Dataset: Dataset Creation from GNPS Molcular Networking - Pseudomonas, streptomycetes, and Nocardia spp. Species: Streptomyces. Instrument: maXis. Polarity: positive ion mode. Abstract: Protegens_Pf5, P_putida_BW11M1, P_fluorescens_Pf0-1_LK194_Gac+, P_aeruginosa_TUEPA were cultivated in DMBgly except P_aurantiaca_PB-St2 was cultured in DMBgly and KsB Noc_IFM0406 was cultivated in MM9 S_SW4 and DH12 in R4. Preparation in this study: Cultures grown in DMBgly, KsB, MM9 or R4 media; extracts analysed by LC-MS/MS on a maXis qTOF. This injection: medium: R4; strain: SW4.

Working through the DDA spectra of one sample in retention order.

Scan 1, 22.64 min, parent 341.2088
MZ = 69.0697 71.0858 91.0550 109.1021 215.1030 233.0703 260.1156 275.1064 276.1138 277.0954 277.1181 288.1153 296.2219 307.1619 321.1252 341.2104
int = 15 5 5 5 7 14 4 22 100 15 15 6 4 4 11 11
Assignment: Unassigned.

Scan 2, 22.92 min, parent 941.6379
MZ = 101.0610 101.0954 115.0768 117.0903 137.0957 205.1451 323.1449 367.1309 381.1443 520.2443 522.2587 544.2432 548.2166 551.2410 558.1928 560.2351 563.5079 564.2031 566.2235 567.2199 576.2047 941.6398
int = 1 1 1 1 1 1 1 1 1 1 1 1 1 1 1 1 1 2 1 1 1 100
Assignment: Unknown.

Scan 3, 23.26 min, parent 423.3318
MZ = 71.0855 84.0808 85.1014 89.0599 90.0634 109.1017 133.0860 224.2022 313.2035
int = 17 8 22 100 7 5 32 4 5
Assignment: Likely formula C22H46O7 ([M+H]+, ion C22H47O7+).
Structure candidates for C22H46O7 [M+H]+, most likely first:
  CCCCCCCCCCOCCOCCOCCOCCOCCOCCO 0.53
  other 0.47

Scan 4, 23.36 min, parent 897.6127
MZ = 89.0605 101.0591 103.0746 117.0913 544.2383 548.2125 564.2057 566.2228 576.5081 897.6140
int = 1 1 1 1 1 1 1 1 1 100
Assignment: No annotation.

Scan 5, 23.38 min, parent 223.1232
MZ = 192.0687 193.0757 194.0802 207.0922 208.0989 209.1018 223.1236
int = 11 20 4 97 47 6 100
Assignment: Ion formula C15H15N2+; adduct and structure open.

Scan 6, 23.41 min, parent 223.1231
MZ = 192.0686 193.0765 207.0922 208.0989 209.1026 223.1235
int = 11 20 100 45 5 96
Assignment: Ion formula C15H15N2+; adduct and structure open.

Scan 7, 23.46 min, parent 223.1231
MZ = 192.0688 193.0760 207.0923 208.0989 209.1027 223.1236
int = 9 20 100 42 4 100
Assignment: Ion formula C15H15N2+; adduct and structure open.

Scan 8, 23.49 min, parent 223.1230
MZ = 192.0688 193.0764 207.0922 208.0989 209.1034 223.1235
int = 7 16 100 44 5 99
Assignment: Ion formula C15H15N2+; adduct and structure open.

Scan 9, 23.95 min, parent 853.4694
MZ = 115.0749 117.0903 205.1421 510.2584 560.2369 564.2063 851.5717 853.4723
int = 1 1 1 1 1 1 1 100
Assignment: No annotation.

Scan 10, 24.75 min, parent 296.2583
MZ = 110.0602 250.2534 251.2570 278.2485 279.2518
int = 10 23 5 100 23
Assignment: Likely formula C18H33NO2 ([M+H]+, ion C18H34NO2+).

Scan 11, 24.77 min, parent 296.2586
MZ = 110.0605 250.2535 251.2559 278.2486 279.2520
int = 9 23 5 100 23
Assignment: Likely formula C18H33NO2 ([M+H]+, ion C18H34NO2+).

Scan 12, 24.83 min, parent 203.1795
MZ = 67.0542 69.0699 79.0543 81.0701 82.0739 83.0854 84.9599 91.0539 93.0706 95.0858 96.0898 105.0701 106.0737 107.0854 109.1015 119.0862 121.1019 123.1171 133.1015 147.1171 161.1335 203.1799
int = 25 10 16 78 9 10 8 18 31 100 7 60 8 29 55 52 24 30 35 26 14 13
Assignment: Ion formula C15H23+; adduct and structure open.

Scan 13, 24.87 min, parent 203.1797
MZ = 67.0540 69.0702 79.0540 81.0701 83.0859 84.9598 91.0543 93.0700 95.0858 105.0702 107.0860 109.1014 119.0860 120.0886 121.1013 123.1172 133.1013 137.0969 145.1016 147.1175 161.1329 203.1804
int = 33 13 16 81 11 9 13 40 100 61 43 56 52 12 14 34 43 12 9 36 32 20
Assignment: Ion formula C15H23+; adduct and structure open.

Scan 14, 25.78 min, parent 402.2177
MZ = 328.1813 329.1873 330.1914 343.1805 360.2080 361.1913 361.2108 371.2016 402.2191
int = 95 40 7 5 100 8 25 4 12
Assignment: Unassigned.

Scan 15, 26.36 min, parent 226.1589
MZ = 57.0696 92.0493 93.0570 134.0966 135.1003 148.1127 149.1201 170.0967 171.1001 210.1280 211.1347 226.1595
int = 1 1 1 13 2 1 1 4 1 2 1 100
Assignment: Ion formula C16H20N+; adduct and structure open.

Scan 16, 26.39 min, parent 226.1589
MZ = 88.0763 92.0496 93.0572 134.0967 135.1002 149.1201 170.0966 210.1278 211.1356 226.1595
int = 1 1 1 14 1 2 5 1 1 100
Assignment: Ion formula C16H20N+; adduct and structure open.

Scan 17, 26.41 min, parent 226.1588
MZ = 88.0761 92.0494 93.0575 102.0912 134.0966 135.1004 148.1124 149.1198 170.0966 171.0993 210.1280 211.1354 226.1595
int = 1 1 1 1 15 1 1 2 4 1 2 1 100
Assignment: Ion formula C16H20N+; adduct and structure open.

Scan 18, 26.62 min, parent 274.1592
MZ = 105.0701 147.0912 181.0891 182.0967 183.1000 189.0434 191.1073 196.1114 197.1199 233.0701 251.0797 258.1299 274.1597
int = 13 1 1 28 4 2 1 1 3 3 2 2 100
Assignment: Likely formula C20H19N ([M+H]+, ion C20H20N+).

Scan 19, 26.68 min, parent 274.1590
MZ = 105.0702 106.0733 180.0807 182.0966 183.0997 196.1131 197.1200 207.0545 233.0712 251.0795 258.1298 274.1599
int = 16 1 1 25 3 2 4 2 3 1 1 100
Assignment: Likely formula C20H19N ([M+H]+, ion C20H20N+).

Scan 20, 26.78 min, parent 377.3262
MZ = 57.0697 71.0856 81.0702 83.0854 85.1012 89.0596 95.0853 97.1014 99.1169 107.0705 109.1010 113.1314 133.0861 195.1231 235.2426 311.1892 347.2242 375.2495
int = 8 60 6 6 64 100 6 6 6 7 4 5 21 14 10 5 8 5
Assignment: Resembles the [M+H]+ spectrum of 3,6,9,12-Tetraoxatetracosan-1-ol (CCCCCCCCCCCCOCCOCCOCCOCCO, m/z 363.3105); the precursor differs by +CH2. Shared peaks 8, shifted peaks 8. Likely C21H44O5, observed as [M+H]+. The scaffold is a hypothesis.

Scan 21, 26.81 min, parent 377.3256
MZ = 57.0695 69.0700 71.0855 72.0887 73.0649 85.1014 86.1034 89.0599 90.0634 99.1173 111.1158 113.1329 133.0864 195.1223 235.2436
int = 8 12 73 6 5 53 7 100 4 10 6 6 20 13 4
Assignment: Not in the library, but it fragments like 3,6,9,12-Tetraoxatetracosan-1-ol (CCCCCCCCCCCCOCCOCCOCCOCCO) offset by +14.0157 = +CH2. (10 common, 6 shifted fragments) Ion C21H45O5+, neutral C21H44O5. The formula is firmer than the structure.

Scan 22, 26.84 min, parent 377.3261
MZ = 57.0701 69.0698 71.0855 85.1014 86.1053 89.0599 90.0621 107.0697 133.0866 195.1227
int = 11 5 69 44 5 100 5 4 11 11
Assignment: Likely formula C21H44O5 ([M+H]+, ion C21H45O5+). Class: Organooxygen compounds.
Structure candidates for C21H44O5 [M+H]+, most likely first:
  2-[2-[2-(2-tridecoxyethoxy)ethoxy]ethoxy]ethanol, CCCCCCCCCCCCCOCCOCCOCCOCCO 0.57
  other 0.43

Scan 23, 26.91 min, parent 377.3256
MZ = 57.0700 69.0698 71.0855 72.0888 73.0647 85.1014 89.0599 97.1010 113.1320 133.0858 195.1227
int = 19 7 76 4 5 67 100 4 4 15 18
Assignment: Likely formula C21H44O5 ([M+H]+, ion C21H45O5+).
Structure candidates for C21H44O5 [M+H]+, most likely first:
  2-[2-[2-(2-tridecoxyethoxy)ethoxy]ethoxy]ethanol, CCCCCCCCCCCCCOCCOCCOCCOCCO 0.57
  other 0.43

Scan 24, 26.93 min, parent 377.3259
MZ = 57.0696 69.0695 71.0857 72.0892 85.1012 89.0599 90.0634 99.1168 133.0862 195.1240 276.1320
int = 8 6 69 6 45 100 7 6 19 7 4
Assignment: Likely formula C21H44O5 ([M+H]+, ion C21H45O5+).
Structure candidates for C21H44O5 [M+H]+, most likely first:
  2-[2-[2-(2-tridecoxyethoxy)ethoxy]ethoxy]ethanol, CCCCCCCCCCCCCOCCOCCOCCOCCO 0.57
  other 0.43

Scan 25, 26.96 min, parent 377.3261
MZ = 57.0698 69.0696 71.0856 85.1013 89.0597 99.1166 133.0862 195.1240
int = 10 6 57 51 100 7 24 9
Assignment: Likely formula C21H44O5 ([M+H]+, ion C21H45O5+).
Structure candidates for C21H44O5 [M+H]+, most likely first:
  2-[2-[2-(2-tridecoxyethoxy)ethoxy]ethoxy]ethanol, CCCCCCCCCCCCCOCCOCCOCCOCCO 0.57
  other 0.43
